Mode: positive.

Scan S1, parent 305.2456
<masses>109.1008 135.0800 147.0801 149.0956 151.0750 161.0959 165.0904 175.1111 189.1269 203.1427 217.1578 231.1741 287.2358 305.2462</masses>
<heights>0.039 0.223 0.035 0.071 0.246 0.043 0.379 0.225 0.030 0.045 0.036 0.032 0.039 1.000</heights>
<ion>"C8H13+" "C9H11O+" "C10H11O+" "C10H13O+" "C9H11O2+" "C11H13O+" "C10H13O2+" "C12H15O+" "C13H17O+" "C14H19O+" "C15H21O+" "C16H23O+" "C20H31O+" "C20H33O2+ precursor"</ion>
Interpretation: Composition C20H33O2+; not identified further. Estimated probability 1.00. Elutes at 25.5 min.

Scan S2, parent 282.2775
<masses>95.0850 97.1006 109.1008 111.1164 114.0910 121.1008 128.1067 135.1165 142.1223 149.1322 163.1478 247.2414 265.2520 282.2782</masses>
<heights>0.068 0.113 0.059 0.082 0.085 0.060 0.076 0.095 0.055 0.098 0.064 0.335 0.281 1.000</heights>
<ion>"C7H11+" "C7H13+" "C8H13+" "C8H15+" "C6H12NO+" "C9H13+" "C7H14NO+" "C10H15+" "C8H16NO+" "C11H17+" "" "C18H31+" "C18H33O+" "C18H36NO+ precursor"</ion>
Interpretation: [M+H]+ of FA 18:1 amide, C18H35NO; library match, given at the level the spectrum supports. Double-bond position and branching are not determined. Compound class: fatty acid amide. Elutes at 25.6 min.

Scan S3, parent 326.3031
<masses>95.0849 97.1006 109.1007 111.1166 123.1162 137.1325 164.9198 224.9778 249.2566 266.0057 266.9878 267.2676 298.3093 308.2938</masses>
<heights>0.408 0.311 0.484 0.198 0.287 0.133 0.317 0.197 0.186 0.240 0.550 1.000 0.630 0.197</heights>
<ion>"C7H11+" "C7H13+" "C8H13+" "C8H15+" "C9H15+" "C10H17+" "" "" "C18H33+" "" "" "C18H35O+" "C19H40NO+" "C20H38NO+"</ion>
Interpretation: Composition C20H40NO2+; not identified further. Estimated probability 0.99. Elutes at 25.7 min.
Chance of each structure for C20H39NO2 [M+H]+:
- N-(2-oxoethyl)octadecanamide, CCCCCCCCCCCCCCCCCC(=O)NCC=O, p=0.41
- something else, p=0.59

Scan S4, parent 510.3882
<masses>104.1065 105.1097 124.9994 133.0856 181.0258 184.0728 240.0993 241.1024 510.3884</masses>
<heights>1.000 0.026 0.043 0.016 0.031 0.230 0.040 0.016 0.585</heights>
<ion>"C5H14NO+" "" "C2H6O4P+" "" "C5H10O5P+" "C5H15NO4P+" "C8H19NO5P+" "" "C26H57NO6P+ precursor"</ion>
Interpretation: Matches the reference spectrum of LPC O-18:0: C26H56NO6P, ion [M+H]+. The spectrum gives chain length, not branching or attachment site. Belongs to ether lysophosphatidylcholine. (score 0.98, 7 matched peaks). Elutes at 25.8 min.

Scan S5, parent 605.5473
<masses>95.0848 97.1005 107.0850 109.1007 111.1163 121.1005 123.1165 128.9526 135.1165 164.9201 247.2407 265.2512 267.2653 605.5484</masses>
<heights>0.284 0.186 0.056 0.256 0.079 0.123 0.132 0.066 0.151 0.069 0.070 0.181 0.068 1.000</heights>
<ion>"C7H11+" "C7H13+" "C8H11+" "C8H13+" "C8H15+" "C9H13+" "C9H15+" "" "C10H15+" "" "C18H31+" "C18H33O+" "" "C39H73O4+ precursor"</ion>
Interpretation: C39H73O4+; most likely C39H74O5 as [M+H-H2O]+. No structure assigned. Likely class: Glycerolipids. Estimated probability 0.91. Elutes at 25.9 min.

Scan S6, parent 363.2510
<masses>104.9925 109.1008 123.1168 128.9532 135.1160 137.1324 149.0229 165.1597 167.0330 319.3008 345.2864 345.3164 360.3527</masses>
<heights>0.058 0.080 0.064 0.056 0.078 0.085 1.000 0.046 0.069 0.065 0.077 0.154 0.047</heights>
<ion>"" "C8H13+" "C9H15+" "" "C10H15+" "C10H17+" "C8H5O3+" "" "C8H7O4+" "" "" "" ""</ion>
Interpretation: C22H35O4+; most likely C22H34O4 as [M+H]+. No structure assigned. Likely class: Benzene and substituted derivatives. Estimated probability 0.93. Elutes at 26.2 min.

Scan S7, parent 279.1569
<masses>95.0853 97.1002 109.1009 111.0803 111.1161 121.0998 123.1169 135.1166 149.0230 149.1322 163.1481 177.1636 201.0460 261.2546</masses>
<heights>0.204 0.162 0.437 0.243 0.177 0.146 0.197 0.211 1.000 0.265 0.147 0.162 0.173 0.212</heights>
<ion>"C7H11+" "C7H13+" "C8H13+" "C7H11O+" "C8H15+" "" "C9H15+" "C10H15+" "C8H5O3+" "C11H17+" "C12H19+" "C13H21+" "" ""</ion>
Interpretation: C16H23O4+; most likely C16H22O4 as [M+H]+. No structure assigned. Likely class: Benzene and substituted derivatives. Estimated probability 0.95. Elutes at 26.3 min.
Chance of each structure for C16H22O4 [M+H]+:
- Dibutyl phthalate, CCCCOC(=O)c1ccccc1C(=O)OCCCC, p=0.15
- Diisobutyl phthalate, CC(C)COC(=O)c1ccccc1C(=O)OCC(C)C, p=0.09
- MEHP, CCCCC(CC)COC(=O)c1ccccc1C(=O)O, p=0.05
- something else, p=0.71

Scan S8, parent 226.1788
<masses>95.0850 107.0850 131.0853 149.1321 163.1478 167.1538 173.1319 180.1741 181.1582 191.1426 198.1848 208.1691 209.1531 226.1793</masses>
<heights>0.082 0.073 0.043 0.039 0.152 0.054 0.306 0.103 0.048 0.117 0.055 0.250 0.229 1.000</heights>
<ion>"C7H11+" "C8H11+" "C10H11+" "C11H17+" "C12H19+" "" "C13H17+" "C12H22N+" "C12H21O+" "C13H19O+" "C12H24NO+" "C13H22NO+" "C13H21O2+" "C13H24NO2+ precursor"</ion>
Interpretation: Composition C13H24NO2+; not identified further. Estimated probability 1.00. Elutes at 26.4 min.

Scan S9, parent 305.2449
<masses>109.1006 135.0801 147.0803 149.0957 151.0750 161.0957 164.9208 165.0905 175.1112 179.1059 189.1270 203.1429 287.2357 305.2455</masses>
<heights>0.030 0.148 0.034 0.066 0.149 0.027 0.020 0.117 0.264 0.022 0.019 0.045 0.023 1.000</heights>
<ion>"C8H13+" "C9H11O+" "C10H11O+" "C10H13O+" "C9H11O2+" "C11H13O+" "" "C10H13O2+" "C12H15O+" "C11H15O2+" "C13H17O+" "C14H19O+" "C20H31O+" "C20H33O2+ precursor"</ion>
Interpretation: Composition C20H33O2+; not identified further. Estimated probability 1.00. Elutes at 26.6 min.

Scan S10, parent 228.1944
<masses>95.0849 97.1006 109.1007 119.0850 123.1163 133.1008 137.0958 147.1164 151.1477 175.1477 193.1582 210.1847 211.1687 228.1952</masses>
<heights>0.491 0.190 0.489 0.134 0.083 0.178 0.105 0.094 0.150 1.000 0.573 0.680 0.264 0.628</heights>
<ion>"C7H11+" "C7H13+" "C8H13+" "C9H11+" "C9H15+" "C10H13+" "" "C11H15+" "C11H19+" "C13H19+" "C13H21O+" "C13H24NO+" "C13H23O2+" "C13H26NO2+ precursor"</ion>
Interpretation: Composition C13H26NO2+; not identified further. Likely class: Fatty Acyls. Estimated probability 1.00. Elutes at 26.7 min.

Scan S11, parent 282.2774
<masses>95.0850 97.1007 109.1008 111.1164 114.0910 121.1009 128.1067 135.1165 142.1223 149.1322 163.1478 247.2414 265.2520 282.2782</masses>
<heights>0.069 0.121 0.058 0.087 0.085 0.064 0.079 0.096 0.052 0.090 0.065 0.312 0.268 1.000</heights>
<ion>"C7H11+" "C7H13+" "C8H13+" "C8H15+" "C6H12NO+" "C9H13+" "C7H14NO+" "C10H15+" "C8H16NO+" "C11H17+" "" "C18H31+" "C18H33O+" "C18H36NO+ precursor"</ion>
Interpretation: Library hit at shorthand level: FA 18:1 amide | C18H35NO | [M+H]+. Compound class: fatty acid amide. Elutes at 26.7 min.

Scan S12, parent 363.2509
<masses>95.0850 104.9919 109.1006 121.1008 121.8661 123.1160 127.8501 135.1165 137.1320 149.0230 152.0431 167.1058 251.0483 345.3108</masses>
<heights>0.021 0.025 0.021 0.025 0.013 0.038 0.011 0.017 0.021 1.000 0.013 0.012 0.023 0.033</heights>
<ion>"" "" "" "" "" "" "" "" "" "C8H5O3+" "" "" "" ""</ion>
Interpretation: C22H35O4+; most likely C22H34O4 as [M+H]+. No structure assigned. Likely class: Benzene and substituted derivatives. Estimated probability 0.98. Elutes at 27.1 min.
Chance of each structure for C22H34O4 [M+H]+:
- Diheptyl phthalate, CCCCCCCOC(=O)c1ccccc1C(=O)OCCCCCCC, p=0.09
- 2-tetradecoxycarbonylbenzoic acid, CCCCCCCCCCCCCCOC(=O)c1ccccc1C(=O)O, p=0.05
- Diisoheptyl phthalate, CC(C)CCCCOC(=O)c1ccccc1C(=O)OCCCCC(C)C, p=0.04
- something else, p=0.82

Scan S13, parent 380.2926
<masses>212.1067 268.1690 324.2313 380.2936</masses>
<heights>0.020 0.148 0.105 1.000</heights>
<ion>"C14H14NO+" "C18H22NO+" "C22H30NO+" "C26H38NO+ precursor"</ion>
Interpretation: C26H38NO+; most likely C26H37NO as [M+H]+. No structure assigned. Estimated probability 0.92. Elutes at 27.2 min.
Chance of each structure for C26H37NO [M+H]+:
- 2-phenyl-N-(2,4,6-tritert-butylphenyl)acetamide, CC(C)(C)c1cc(C(C)(C)C)c(NC(=O)Cc2ccccc2)c(C(C)(C)C)c1, p=0.22
- Cc1ccc(C(=O)Nc2c(C(C)(C)C)cc(C(C)(C)C)cc2C(C)(C)C)cc1 (in silico), p=0.04
- something else, p=0.74

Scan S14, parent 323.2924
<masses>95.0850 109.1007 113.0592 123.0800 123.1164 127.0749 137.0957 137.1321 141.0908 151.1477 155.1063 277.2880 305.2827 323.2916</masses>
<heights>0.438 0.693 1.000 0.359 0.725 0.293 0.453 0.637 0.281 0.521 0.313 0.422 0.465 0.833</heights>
<ion>"C7H11+" "C8H13+" "C6H9O2+" "C8H11O+" "C9H15+" "C7H11O2+" "C9H13O+" "C10H17+" "C8H13O2+" "C11H19+" "C9H15O2+" "C20H37+" "C21H37O+" "C21H39O2+ precursor"</ion>
Interpretation: C21H39O2+; most likely C21H38O2 as [M+H]+. No structure assigned. Estimated probability 0.81. Elutes at 27.6 min.
Chance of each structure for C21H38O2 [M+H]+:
- 3-Hexadecyl-5-methylfuran-2(5H)-one, CCCCCCCCCCCCCCCCC1=CC(C)OC1=O, p=0.16
- something else, p=0.84

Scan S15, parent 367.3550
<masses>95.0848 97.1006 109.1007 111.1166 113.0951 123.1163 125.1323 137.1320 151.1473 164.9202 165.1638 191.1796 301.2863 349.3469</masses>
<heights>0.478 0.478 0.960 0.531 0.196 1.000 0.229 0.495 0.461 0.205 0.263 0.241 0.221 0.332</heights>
<ion>"C7H11+" "C7H13+" "C8H13+" "C8H15+" "C7H13O+" "C9H15+" "C9H17+" "C10H17+" "C11H19+" "" "C12H21+" "C14H23+" "" "C24H45O+"</ion>
Interpretation: C24H47O2+; most likely C24H46O2 as [M+H]+. No structure assigned. Estimated probability 0.92. Elutes at 28.0 min.

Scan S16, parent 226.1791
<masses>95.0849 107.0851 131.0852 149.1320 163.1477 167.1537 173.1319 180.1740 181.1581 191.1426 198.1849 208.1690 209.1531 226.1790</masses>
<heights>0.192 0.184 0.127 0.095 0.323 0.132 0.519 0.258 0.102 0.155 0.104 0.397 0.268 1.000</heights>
<ion>"C7H11+" "C8H11+" "C10H11+" "C11H17+" "C12H19+" "" "C13H17+" "C12H22N+" "C12H21O+" "C13H19O+" "C12H24NO+" "C13H22NO+" "C13H21O2+" "C13H24NO2+ precursor"</ion>
Interpretation: Composition C13H24NO2+; not identified further. Estimated probability 1.00. Elutes at 28.1 min.

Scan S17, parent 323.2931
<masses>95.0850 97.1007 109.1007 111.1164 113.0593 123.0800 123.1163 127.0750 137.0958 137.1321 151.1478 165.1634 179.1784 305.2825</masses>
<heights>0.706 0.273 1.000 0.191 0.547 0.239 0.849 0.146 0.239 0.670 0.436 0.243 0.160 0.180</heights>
<ion>"C7H11+" "C7H13+" "C8H13+" "C8H15+" "C6H9O2+" "C8H11O+" "C9H15+" "C7H11O2+" "C9H13O+" "C10H17+" "C11H19+" "C12H21+" "C13H23+" "C21H37O+"</ion>
Interpretation: C21H39O2+; most likely C21H38O2 as [M+H]+. No structure assigned. Estimated probability 0.81. Elutes at 28.7 min.
Chance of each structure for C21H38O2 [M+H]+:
- 3-Hexadecyl-5-methylfuran-2(5H)-one, CCCCCCCCCCCCCCCCC1=CC(C)OC1=O, p=0.16
- something else, p=0.84

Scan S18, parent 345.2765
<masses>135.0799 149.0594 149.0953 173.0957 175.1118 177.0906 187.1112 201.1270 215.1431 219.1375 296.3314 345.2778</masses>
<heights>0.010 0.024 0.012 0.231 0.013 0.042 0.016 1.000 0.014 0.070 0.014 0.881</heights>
<ion>"" "" "" "C12H13O+" "" "C11H13O2+" "" "C14H17O+" "" "C14H19O2+" "" "C23H37O2+ precursor"</ion>
Interpretation: Composition C23H37O2+; not identified further. Estimated probability 0.97. Elutes at 28.8 min.

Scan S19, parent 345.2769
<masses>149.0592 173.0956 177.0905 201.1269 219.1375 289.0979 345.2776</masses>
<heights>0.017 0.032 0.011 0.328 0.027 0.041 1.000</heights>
<ion>"C9H9O2+" "C12H13O+" "" "C14H17O+" "C14H19O2+" "" "C23H37O2+ precursor"</ion>
Interpretation: Composition C23H37O2+; not identified further. Estimated probability 0.97. Elutes at 30.0 min.

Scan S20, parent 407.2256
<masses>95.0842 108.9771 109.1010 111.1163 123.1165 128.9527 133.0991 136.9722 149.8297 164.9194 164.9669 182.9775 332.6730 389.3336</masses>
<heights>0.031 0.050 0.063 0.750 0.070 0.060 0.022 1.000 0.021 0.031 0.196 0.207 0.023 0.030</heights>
<ion>"" "C2H5OS2+" "C8H13+" "C8H15+" "C9H15+" "" "" "C3H5O2S2+" "" "" "C4H5O3S2+" "C4H7O4S2+" "" ""</ion>
Interpretation: C20H39O4S2+; most likely C20H38O4S2 as [M+H]+. No structure assigned. Estimated probability 0.95. Elutes at 30.1 min.
Chance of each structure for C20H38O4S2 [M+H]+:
- CCCCC(CC)COC(=O)CSSCC(=O)OCC(CC)CCCC, p=0.26
- CC(C)CCCCCOC(=O)CSSCC(=O)OCCCCCC(C)C, p=0.12
- octyl 2-[(2-octoxy-2-oxoethyl)disulfanyl]acetate, CCCCCCCCOC(=O)CSSCC(=O)OCCCCCCCC, p=0.06
- something else, p=0.56

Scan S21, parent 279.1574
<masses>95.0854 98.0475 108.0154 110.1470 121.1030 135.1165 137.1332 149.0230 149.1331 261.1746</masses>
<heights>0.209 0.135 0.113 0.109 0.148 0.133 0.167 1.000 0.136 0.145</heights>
<ion>"C7H11+" "" "" "" "" "C10H15+" "" "C8H5O3+" "" ""</ion>
Interpretation: C16H23O4+; most likely C16H22O4 as [M+H]+. No structure assigned. Likely class: Benzene and substituted derivatives. Estimated probability 0.98. Elutes at 30.6 min.
Chance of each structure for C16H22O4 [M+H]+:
- Dibutyl phthalate, CCCCOC(=O)c1ccccc1C(=O)OCCCC, p=0.25
- something else, p=0.75

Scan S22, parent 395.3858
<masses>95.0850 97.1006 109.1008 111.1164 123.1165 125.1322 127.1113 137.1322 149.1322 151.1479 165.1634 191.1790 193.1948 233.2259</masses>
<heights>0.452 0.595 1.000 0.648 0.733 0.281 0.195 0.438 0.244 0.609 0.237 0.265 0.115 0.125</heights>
<ion>"C7H11+" "C7H13+" "C8H13+" "C8H15+" "C9H15+" "C9H17+" "C8H15O+" "C10H17+" "C11H17+" "C11H19+" "C12H21+" "C14H23+" "C14H25+" ""</ion>
Interpretation: C26H51O2+; most likely C26H50O2 as [M+H]+. No structure assigned. Estimated probability 0.80. Elutes at 30.7 min.

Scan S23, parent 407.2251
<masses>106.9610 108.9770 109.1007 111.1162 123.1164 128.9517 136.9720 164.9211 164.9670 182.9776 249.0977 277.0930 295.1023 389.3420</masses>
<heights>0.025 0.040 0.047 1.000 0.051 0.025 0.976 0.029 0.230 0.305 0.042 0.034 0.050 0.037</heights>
<ion>"" "" "C8H13+" "C8H15+" "C9H15+" "" "C3H5O2S2+" "" "C4H5O3S2+" "C4H7O4S2+" "C11H21O2S2+" "" "C12H23O4S2+" ""</ion>
Interpretation: C20H39O4S2+; most likely C20H38O4S2 as [M+H]+. No structure assigned. Estimated probability 0.96. Elutes at 31.1 min.
Chance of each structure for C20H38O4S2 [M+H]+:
- CCCCC(CC)COC(=O)CSSCC(=O)OCC(CC)CCCC, p=0.26
- CC(C)CCCCCOC(=O)CSSCC(=O)OCCCCCC(C)C, p=0.12
- octyl 2-[(2-octoxy-2-oxoethyl)disulfanyl]acetate, CCCCCCCCOC(=O)CSSCC(=O)OCCCCCCCC, p=0.06
- something else, p=0.56

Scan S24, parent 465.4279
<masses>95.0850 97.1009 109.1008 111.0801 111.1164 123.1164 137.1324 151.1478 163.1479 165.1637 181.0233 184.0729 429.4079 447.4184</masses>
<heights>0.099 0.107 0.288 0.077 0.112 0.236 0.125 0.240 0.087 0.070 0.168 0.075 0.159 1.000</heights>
<ion>"C7H11+" "C7H13+" "C8H13+" "C7H11O+" "C8H15+" "C9H15+" "C10H17+" "C11H19+" "C12H19+" "C12H21+" "" "" "C30H53O+" "C30H55O2+"</ion>
Interpretation: Composition C30H57O3+; not identified further. Estimated probability 0.97. Elutes at 31.3 min.

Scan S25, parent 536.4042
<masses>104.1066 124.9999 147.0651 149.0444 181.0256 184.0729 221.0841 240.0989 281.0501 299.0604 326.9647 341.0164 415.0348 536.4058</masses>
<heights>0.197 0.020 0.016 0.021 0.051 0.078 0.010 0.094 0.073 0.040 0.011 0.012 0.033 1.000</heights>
<ion>"C5H14NO+" "C2H6O4P+" "" "" "C5H10O5P+" "C5H15NO4P+" "" "C8H19NO5P+" "" "" "" "" "" "C28H59NO6P+ precursor"</ion>
Interpretation: C28H58NO6P, [M+H]+: LPC O-20:1 or an isomer (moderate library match). The chain is known only by its carbons and double bonds. Belongs to ether lysophosphatidylcholine. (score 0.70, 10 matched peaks). Elutes at 31.6 min.

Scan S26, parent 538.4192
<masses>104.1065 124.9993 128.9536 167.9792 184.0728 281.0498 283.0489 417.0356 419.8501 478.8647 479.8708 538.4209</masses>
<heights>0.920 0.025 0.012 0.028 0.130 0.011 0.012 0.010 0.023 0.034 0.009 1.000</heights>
<ion>"C5H14NO+" "" "" "" "C5H15NO4P+" "" "" "" "" "" "" "C28H61NO6P+ precursor"</ion>
Interpretation: C28H61NO6P+; most likely C28H60NO6P as [M+H]+. No structure assigned. Estimated probability 0.98. Elutes at 32.4 min.

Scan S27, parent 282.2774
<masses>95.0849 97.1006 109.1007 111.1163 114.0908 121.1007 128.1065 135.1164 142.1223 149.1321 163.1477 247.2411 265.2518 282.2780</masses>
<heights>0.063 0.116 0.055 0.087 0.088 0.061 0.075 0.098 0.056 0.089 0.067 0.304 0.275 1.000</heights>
<ion>"C7H11+" "C7H13+" "C8H13+" "C8H15+" "C6H12NO+" "C9H13+" "C7H14NO+" "C10H15+" "C8H16NO+" "C11H17+" "" "C18H31+" "C18H33O+" "C18H36NO+ precursor"</ion>
Interpretation: FA 18:1 amide, C18H35NO, [M+H]+ (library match). The chain is known only by its carbons and double bonds. (fatty acid amide). Elutes at 32.9 min.

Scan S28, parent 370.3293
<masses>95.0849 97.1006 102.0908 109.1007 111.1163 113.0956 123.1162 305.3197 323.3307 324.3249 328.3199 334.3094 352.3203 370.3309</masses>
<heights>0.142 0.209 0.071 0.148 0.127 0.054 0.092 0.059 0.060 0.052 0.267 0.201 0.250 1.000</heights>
<ion>"C7H11+" "C7H13+" "C5H12NO+" "C8H13+" "C8H15+" "C7H13O+" "C9H15+" "" "" "C21H42NO+" "C20H42NO2+" "C22H40NO+" "C22H42NO2+" "C22H44NO3+ precursor"</ion>
Interpretation: C22H44NO3+; most likely C22H43NO3 as [M+H]+. No structure assigned. Estimated probability 0.94. Elutes at 33.3 min.

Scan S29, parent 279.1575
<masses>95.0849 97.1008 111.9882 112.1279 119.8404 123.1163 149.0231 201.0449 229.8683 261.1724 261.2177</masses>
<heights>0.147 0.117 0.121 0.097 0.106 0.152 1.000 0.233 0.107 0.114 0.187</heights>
<ion>"C7H11+" "C7H13+" "" "" "" "C9H15+" "C8H5O3+" "" "" "" ""</ion>
Interpretation: C16H23O4+; most likely C16H22O4 as [M+H]+. No structure assigned. Likely class: Benzene and substituted derivatives. Estimated probability 0.93. Elutes at 33.5 min.
Chance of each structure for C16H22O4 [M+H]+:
- Dibutyl phthalate, CCCCOC(=O)c1ccccc1C(=O)OCCCC, p=0.30
- Diisobutyl phthalate, CC(C)COC(=O)c1ccccc1C(=O)OCC(C)C, p=0.03
- something else, p=0.67

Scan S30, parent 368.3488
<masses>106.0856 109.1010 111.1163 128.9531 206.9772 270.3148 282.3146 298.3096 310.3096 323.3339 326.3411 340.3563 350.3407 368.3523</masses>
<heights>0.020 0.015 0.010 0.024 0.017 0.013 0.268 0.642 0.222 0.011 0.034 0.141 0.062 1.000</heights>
<ion>"" "" "" "" "" "" "C19H40N+" "C19H40NO+" "C20H40NO+" "" "C21H44NO+" "C22H46NO+" "C23H44NO+" "C23H46NO2+ precursor"</ion>
Interpretation: Composition C23H46NO2+; not identified further. Estimated probability 0.99. Elutes at 33.7 min.

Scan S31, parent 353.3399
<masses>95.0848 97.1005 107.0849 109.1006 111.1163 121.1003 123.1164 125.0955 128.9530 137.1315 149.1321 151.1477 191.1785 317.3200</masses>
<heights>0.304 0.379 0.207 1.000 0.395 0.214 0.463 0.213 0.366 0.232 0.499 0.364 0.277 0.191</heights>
<ion>"C7H11+" "C7H13+" "C8H11+" "C8H13+" "C8H15+" "C9H13+" "C9H15+" "C8H13O+" "" "C10H17+" "C11H17+" "C11H19+" "C14H23+" "C23H41+"</ion>
Interpretation: C23H45O2+; most likely C23H44O2 as [M+H]+. No structure assigned. Estimated probability 0.86. Elutes at 34.0 min.

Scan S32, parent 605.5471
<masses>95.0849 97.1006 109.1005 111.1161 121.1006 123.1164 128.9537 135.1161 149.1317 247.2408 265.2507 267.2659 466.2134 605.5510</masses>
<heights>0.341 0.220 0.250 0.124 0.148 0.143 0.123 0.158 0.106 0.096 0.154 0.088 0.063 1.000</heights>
<ion>"C7H11+" "C7H13+" "C8H13+" "C8H15+" "C9H13+" "C9H15+" "" "C10H15+" "C11H17+" "C18H31+" "C18H33O+" "" "" "C39H73O4+ precursor"</ion>
Interpretation: C39H73O4+; most likely C39H74O5 as [M+H-H2O]+. No structure assigned. Likely class: Glycerolipids. Estimated probability 0.90. Elutes at 34.1 min.

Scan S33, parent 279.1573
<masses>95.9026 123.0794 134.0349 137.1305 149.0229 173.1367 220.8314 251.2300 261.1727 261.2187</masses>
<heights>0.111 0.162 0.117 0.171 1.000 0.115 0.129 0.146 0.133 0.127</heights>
<ion>"" "C8H11O+" "C8H6O2+•" "" "C8H5O3+" "" "" "" "" ""</ion>
Interpretation: C16H23O4+; most likely C16H22O4 as [M+H]+. No structure assigned. Likely class: Benzene and substituted derivatives. Estimated probability 0.97. Elutes at 34.5 min.
Chance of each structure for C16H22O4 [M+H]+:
- Dibutyl phthalate, CCCCOC(=O)c1ccccc1C(=O)OCCCC, p=0.30
- something else, p=0.70

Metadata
Organism or sample type: Homo sapiens
Instrument: LTQ Orbitrap Velos
Study design: Human Calu-3 2B4 lung cells were mock-treated or infected with MERS-CoV variants (icMERS, RFP-reporter, and deletion mutants delta16, delta35, delta4b) and sampled over a time course. Lipid extracts were analysed to study the host lipidome response to infection.
Treatment: MERS-CoV delta16 mutant infection
Time: 0 hours
Method: lipidomics, positive mode
Material: Calu-3 2B4 cells
Title: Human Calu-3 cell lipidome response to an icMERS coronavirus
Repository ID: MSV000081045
